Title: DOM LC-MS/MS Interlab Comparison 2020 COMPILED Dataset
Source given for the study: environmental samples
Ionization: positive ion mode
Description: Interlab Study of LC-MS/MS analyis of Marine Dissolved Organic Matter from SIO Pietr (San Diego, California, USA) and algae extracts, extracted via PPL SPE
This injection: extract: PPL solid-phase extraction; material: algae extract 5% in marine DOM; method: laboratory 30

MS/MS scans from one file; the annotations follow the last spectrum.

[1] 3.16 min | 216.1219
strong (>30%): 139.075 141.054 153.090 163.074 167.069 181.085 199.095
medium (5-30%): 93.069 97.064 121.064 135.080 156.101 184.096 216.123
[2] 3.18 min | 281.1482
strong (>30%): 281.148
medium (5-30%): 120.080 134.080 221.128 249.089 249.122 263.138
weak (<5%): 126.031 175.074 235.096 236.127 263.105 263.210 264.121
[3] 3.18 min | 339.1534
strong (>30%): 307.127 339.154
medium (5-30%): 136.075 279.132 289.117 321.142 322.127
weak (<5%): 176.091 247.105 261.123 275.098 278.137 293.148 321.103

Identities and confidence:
1 (216.1219): Composition C10H18NO4+; not identified further.
Peak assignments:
- 216.123: C10H18NO4+ (precursor)
- 199.095: C10H15O4+ (loss of NH3)
- 184.096: C9H14NO3+ (loss of CH4O)
- 181.085: C10H13O3+ (loss of H2O + NH3)
- 167.069: C9H11O3+ (loss of CH7NO)
- 163.074: C10H11O2+ (loss of 2 H2O + NH3)
- 156.101: C8H14NO2+ (loss of C2H4O2)
- 153.090: C9H13O2+ (loss of CH5NO2)
- 141.054: C7H9O3+ (loss of C3H9NO)
- 139.075: C8H11O2+ (loss of C2H7NO2)
- 135.080: C9H11O+ (loss of CH7NO3)
- 121.064: C8H9O+ (loss of C2H9NO3)
- 97.064: C6H9O+ (loss of C4H9NO3)
- 93.069: C7H9+ (loss of C3H9NO4)
2 (281.1482): Likely formula C14H20N2O4 ([M+H]+, ion C14H21N2O4+). Class: Carboxylic acids and derivatives.
Peak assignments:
- 281.148: C14H21N2O4+ (precursor)
- 264.121: C14H18NO4+ (loss of NH3)
- 263.138: C14H19N2O3+ (loss of H2O)
- 249.122: C13H17N2O3+ (loss of CH4O)
- 236.127: C13H18NO3+ (loss of CH3NO)
- 235.096: C13H15O4+ (loss of CH6N2)
- 221.128: C12H17N2O2+ (loss of C2H4O2)
- 175.074: C11H11O2+ (loss of C3H10N2O2)
- 134.080: C5H12NO3+ (loss of C9H9NO)
- 126.031: C6H6O3+•
- 120.080: C8H10N+ (loss of C6H11NO4)
3 (339.1534): Composition C16H23N2O6+; not identified further.
Peak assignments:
- 339.154: C16H23N2O6+ (precursor)
- 322.127: C16H20NO6+ (loss of NH3)
- 321.142: C16H21N2O5+ (loss of H2O)
- 307.127: C15H19N2O5+ (loss of CH4O)
- 293.148: C15H21N2O4+ (loss of CH2O2)
- 289.117: C15H17N2O4+ (loss of CH6O2)
- 279.132: C14H19N2O4+ (loss of C2H4O2)
- 278.137: C15H20NO4+ (loss of CH3NO2)
- 176.091: C7H14NO4+ (loss of C9H9NO2)
- 136.075: C8H10NO+
